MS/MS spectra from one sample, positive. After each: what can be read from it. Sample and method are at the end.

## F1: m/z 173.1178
strong (>30%): 109.102 [C8H13+]
medium (5-30%): 57.906 67.055 [C5H7+] 97.066 [C6H9O+] 99.081 [C6H11O+] 127.076 [C7H11O2+] 144.042 164.149
Result: Ion C9H17O3+, likely [M+H]+ of C9H16O3; structure open. Retention 19.7 min.
Candidates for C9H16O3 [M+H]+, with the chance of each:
  4-hydroxybut-2-enyl pentanoate, CCCCC(=O)OCC=CCO 0.24
  [(E)-4-hydroxybut-2-enyl] 2-methylbutanoate, CCC(C)C(=O)OCC=CCO 0.08
  FA 9:1+1O, O=CCCCCCCCC(=O)O 0.05
  2-oxononanoic acid, CCCCCCCC(=O)C(=O)O 0.03
  none of these 0.60

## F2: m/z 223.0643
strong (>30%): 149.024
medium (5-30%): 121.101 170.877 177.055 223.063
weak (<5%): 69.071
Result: No confident match or formula. Retention 19.7 min.

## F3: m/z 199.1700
strong (>30%): 69.071 [C5H9+] 83.086 [C6H11+] 111.117 [C8H15+]
medium (5-30%): 55.055 [C4H7+] 57.071 [C4H9+] 71.051 [C4H7O+] 81.071 [C6H9+] 95.087 [C7H11+] 97.102 [C7H13+] 123.081 139.001 140.048 142.848 199.170 [precursor]
Result: Composition C12H23O2+; not identified further. Retention 19.7 min.

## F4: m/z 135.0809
strong (>30%): 73.066 107.050 [C7H7O+] 135.081 [precursor]
medium (5-30%): 59.050 [C3H7O+] 76.957 79.055 [C6H7+] 89.060 95.050 [C6H7O+] 107.086 [C8H11+]
Result: Composition C9H11O+; not identified further. Retention 19.7 min.

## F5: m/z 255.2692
strong (>30%): 55.055 [C4H7+] 57.071 [C4H9+] 67.055 [C5H7+] 69.071 [C5H9+] 71.086 [C5H11+] 81.071 [C6H9+] 83.086 [C6H11+] 85.102 [C6H13+] 93.071 95.087 [C7H11+] 97.066 97.102 [C7H13+] 107.086 111.118 [C8H15+] 121.102 135.118
medium (5-30%): 109.102 [C8H13+] 123.118 [C9H15+] 149.133 159.118 179.109 237.223
Result: Composition C17H35O+; not identified further. Retention 19.7 min.

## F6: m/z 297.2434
strong (>30%): 57.071 [C4H9+] 69.071 [C5H9+] 71.086 [C5H11+] 81.034 [C5H5O+] 81.071 [C6H9+] 83.086 [C6H11+] 85.102 [C6H13+] 95.086 [C7H11+] 97.102 [C7H13+] 109.102 [C8H13+] 283.031
medium (5-30%): 67.055 [C5H7+] 83.050 [C5H7O+] 95.050 [C6H7O+] 107.086 [C8H11+] 111.118 [C8H15+] 121.102 [C9H13+] 133.101 [C10H13+] 139.076 [C8H11O2+] 279.142 279.233 [C18H31O2+] 281.051
Result: Composition C18H33O3+; not identified further. Retention 19.7 min.

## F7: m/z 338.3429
strong (>30%): 57.071 [C4H9+] 69.071 [C5H9+] 71.086 [C5H11+] 81.071 [C6H9+] 83.086 [C6H11+] 85.102 [C6H13+] 95.086 [C7H11+] 97.102 [C7H13+] 107.086 [C8H11+] 109.102 [C8H13+] 111.118 [C8H15+] 121.102 [C9H13+] 135.117 [C10H15+] 149.133 [C11H17+]
medium (5-30%): 97.065 [C6H9O+] 100.076 [C5H10NO+] 111.081 [C7H11O+] 114.092 [C6H12NO+] 125.097 [C8H13O+] 303.306 [C22H39+] 321.317 [C22H41O+] 338.344 [precursor]
Result: [M+H]+ of FA 22:1 amide, C22H43NO; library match, given at the level the spectrum supports. Double-bond position and branching are not determined. Retention 19.7 min.

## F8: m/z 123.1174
strong (>30%): 67.055 [C5H7+] 79.055 [C6H7+] 81.071 [C6H9+] 95.050 123.117 [precursor]
medium (5-30%): 57.001 65.039 [C5H5+] 79.019 95.086 [C7H11+]
Result: Composition C9H15+; not identified further. Retention 19.7 min.

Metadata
Sample origin: Mus musculus
Instrument: Q-Exactive
Study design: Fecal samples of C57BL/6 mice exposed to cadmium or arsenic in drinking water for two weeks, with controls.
Medium: drinking water
Material: feces
Time: 2 weeks exposure
Strain: C57BL/6
Method: nanoLC Q-Exactive positive DDA
Project: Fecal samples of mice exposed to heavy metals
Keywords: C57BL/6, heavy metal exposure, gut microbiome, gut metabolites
